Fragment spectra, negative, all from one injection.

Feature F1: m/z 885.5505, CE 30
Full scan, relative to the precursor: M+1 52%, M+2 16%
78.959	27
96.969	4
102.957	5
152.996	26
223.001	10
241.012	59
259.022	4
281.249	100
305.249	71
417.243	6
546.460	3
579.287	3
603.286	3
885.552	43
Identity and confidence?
Lipid: PI 18:1_20:3 (C47H83O13P, [M-H]-). Double-bond positions are not determined. Observed at 15.5 min.

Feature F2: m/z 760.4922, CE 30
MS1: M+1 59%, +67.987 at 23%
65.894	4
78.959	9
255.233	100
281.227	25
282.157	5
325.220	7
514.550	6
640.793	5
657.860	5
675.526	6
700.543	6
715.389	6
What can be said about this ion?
Fragment formulas: 281.227 C21H29-, 255.233 C16H31O2-, 78.959 O3P-. C43H71NO8P-; most likely C43H72NO8P as [M-H]-. No structure assigned. Class: Glycerophospholipids. Confidence 0.92. Observed at 15.4 min.

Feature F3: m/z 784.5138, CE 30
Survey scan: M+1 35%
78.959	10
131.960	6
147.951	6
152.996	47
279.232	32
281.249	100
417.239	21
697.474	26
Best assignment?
Peaks explained: 281.249 C18H33O2-, 279.232 C18H31O2-, 152.996 C3H6O5P-, 78.959 O3P-. C42H75NO10P-; most likely C42H76NO10P as [M-H]-. No structure assigned. Class: Glycerophospholipids. Confidence 0.98. Observed at 15.4 min.

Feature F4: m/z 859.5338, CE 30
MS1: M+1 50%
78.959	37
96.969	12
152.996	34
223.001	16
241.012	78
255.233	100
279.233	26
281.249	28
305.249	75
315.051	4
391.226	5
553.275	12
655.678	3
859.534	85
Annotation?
Fragments are those of a phosphatidylinositol. Mass fits PI 36:3, C45H81O13P, as [M-H]-. Observed at 15.4 min.

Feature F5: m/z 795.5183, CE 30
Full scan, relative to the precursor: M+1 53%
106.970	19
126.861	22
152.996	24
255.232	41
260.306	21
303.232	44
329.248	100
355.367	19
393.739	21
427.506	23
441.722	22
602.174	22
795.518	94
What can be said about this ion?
[M-H]- of PG 16:0_22:5, C44H77O10P (rule-based lipid annotation). Chain lengths come from the fragments; sn-positions and double-bond positions are open. Observed at 15.3 min.

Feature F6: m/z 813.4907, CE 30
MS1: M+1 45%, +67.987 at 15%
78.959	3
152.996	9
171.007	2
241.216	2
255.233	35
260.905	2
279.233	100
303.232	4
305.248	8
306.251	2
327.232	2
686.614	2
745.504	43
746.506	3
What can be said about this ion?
Best ion formula, uncertain: C41H75NaO12P-. Observed at 15.6 min.

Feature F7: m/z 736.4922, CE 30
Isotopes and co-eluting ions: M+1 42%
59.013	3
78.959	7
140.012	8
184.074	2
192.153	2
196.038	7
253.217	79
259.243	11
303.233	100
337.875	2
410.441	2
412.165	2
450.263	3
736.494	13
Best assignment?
Head-group and chain ions give phosphatidylethanolamine: PE 16:1_20:4, C41H72NO8P, [M-H]-. Chain lengths come from the fragments; sn-positions and double-bond positions are open. Observed at 15.3 min.

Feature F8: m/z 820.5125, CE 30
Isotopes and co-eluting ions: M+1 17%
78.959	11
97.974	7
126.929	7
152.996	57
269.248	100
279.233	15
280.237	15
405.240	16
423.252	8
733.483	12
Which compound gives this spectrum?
Tentative: PS 39:6 (C45H76NO10P, [M-H]-). Observed at 15.3 min.

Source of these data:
MS platform: Thermo Q Exactive Orbitrap
Sample: method: negative mode; run type: pooled QC; genotype: CHCHD10 S55L Het; material: Heart; chromatography: Reversed phase; Imtakt Cadenza CD-C18 (150 x 2.1mm, 3um); treatment: High Fat Diet
Title: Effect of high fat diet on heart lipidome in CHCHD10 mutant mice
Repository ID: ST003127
